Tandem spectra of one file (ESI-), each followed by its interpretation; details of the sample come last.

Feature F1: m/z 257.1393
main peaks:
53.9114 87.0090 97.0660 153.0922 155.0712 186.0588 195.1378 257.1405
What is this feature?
The ion is C13H21O5-. (p = 0.95). Observed at 9.6 min. Collision energy 30.
Fragment ions: 87.0090: C3H3O3-; 97.0660: C6H9O-; 153.0922: C9H13O2-; 155.0712: C8H11O3-; 257.1405: precursor

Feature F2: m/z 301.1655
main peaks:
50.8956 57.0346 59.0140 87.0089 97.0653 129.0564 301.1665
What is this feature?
The ion is C15H25O6-. (p = 1.00). Observed at 9.6 min. Collision energy 30.
Fragment ions: 57.0346: C3H5O-; 59.0140: C2H3O2-; 87.0089: C3H3O3-; 97.0653: C6H9O-; 129.0564: C6H9O3-; 301.1665: precursor

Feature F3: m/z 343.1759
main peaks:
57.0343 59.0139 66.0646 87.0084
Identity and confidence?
The ion is C17H27O7-. (p = 0.97). Observed at 9.6 min. Collision energy 30.
Fragment ions: 57.0343: C3H5O-; 59.0139: C2H3O2-; 87.0084: C3H3O3-

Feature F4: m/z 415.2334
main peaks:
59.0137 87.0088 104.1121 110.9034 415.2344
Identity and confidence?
The ion is C21H35O8-. (p = 0.90). Observed at 9.6 min. Collision energy 30.
Fragment ions: 59.0137: C2H3O2-; 87.0088: C3H3O3-; 415.2344: precursor

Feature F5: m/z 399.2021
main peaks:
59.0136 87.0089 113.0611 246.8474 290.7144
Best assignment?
The ion is C20H31O8-. (p = 0.94). Observed at 9.7 min. Collision energy 30.
Fragment ions: 59.0136: C2H3O2-; 87.0089: C3H3O3-; 113.0611: C6H9O2-

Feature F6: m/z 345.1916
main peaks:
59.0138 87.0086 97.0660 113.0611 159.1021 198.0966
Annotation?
The ion is C17H29O7-. (p = 0.98). Observed at 9.7 min. Collision energy 30.
Fragment ions: 59.0138: C2H3O2-; 87.0086: C3H3O3-; 97.0660: C6H9O-; 113.0611: C6H9O2-; 159.1021: C8H15O3-

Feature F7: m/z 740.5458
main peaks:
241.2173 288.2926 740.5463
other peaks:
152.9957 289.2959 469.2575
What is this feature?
Not annotated. Observed at 9.7 min. Collision energy 30.

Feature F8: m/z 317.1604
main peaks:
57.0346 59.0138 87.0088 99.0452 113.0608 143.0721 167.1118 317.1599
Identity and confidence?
The ion is C15H25O7-. (p = 0.92). Observed at 9.7 min. Collision energy 30.
Fragment ions: 57.0346: C3H5O-; 59.0138: C2H3O2-; 87.0088: C3H3O3-; 99.0452: C5H7O2-; 113.0608: C6H9O2-; 143.0721: C7H11O3-; 317.1599: precursor

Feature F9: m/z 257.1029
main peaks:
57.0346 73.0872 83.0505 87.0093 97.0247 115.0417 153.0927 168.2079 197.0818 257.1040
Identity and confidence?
The ion is C12H17O6-. (p = 0.95). Observed at 9.7 min. Collision energy 30.
Fragment ions: 57.0346: C3H5O-; 83.0505: C5H7O-; 87.0093: C3H3O3-; 153.0927: C9H13O2-; 197.0818: C10H13O4-; 257.1040: precursor

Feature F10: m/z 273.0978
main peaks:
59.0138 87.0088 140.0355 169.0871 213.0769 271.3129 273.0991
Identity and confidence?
The ion is C12H17O7-. (p = 0.99). Observed at 9.7 min. Collision energy 30.
Fragment ions: 59.0138: C2H3O2-; 87.0088: C3H3O3-; 169.0871: C9H13O3-; 213.0769: C10H13O5-; 273.0991: precursor

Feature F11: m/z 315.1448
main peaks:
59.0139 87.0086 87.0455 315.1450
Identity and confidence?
The ion is C15H23O7-. (p = 0.95). Observed at 9.7 min. Collision energy 30.
Fragment ions: 59.0139: C2H3O2-; 87.0086: C3H3O3-; 87.0455: C4H7O2-; 315.1450: precursor

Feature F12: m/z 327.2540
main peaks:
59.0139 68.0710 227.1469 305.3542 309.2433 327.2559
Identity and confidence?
The ion is C19H35O4-. (p = 0.94). Observed at 9.7 min. Collision energy 30.
Fragment ions: 59.0139: C2H3O2-; 309.2433: C19H33O3-; 327.2559: precursor

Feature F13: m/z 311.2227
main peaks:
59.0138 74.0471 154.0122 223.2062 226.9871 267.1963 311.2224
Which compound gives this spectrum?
The ion is C18H31O4-. (p = 0.97). Observed at 9.7 min. Collision energy 30.
Fragment ions: 59.0138: C2H3O2-; 223.2062: C15H27O-; 267.1963: C16H27O3-; 311.2224: precursor

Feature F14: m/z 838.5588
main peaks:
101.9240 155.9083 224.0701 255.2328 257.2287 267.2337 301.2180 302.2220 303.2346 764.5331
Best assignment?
The ion is C46H81NO10P-. Class: Glycerophospholipids. (p = 1.00). Observed at 9.7 min. Collision energy 30.
Fragment ions: 224.0701: C7H15NO5P-; 255.2328: C16H31O2-; 267.2337: C17H31O2-; 301.2180: C20H29O2-

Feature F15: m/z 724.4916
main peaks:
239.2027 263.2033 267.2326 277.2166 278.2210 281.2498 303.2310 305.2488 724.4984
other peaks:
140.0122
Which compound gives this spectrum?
[M-H]- of PE 17:1_18:3, C40H72NO8P (rule-based lipid annotation). Double-bond positions are not determined. Observed at 9.7 min. Collision energy 30.
Fragment ions: 140.0122: C2H7NO4P-; 267.2326: C17H31O2-; 277.2166: C18H29O2-; 305.2488: C20H33O2-; 724.4984: precursor

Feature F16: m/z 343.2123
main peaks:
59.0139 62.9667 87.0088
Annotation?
The ion is C18H31O6-. (p = 0.93). Observed at 9.7 min. Collision energy 30.
Fragment ions: 59.0139: C2H3O2-; 87.0088: C3H3O3-

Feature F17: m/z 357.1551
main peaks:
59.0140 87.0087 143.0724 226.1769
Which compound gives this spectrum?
The ion is C17H25O8-. (p = 0.96). Observed at 9.7 min. Collision energy 30.
Fragment ions: 59.0140: C2H3O2-; 87.0087: C3H3O3-

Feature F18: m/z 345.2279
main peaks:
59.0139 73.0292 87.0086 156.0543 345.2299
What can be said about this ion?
The ion is C18H33O6-. (p = 0.97). Observed at 9.7 min. Collision energy 30.
Fragment ions: 59.0139: C2H3O2-; 73.0292: C3H5O2-; 87.0086: C3H3O3-; 345.2299: precursor

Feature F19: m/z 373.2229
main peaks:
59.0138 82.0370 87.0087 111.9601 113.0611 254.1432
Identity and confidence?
The ion is C19H33O7-. (p = 0.96). Observed at 9.7 min. Collision energy 30.
Fragment ions: 59.0138: C2H3O2-; 87.0087: C3H3O3-; 113.0611: C6H9O2-

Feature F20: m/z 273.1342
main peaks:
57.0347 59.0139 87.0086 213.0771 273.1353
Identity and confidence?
The ion is C13H21O6-. (p = 1.00). Observed at 9.7 min. Collision energy 30.
Fragment ions: 57.0347: C3H5O-; 59.0139: C2H3O2-; 87.0086: C3H3O3-; 213.0771: C10H13O5-; 273.1353: precursor

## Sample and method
Mass spectrometer: Thermo Orbitrap ID-X Tribrid
This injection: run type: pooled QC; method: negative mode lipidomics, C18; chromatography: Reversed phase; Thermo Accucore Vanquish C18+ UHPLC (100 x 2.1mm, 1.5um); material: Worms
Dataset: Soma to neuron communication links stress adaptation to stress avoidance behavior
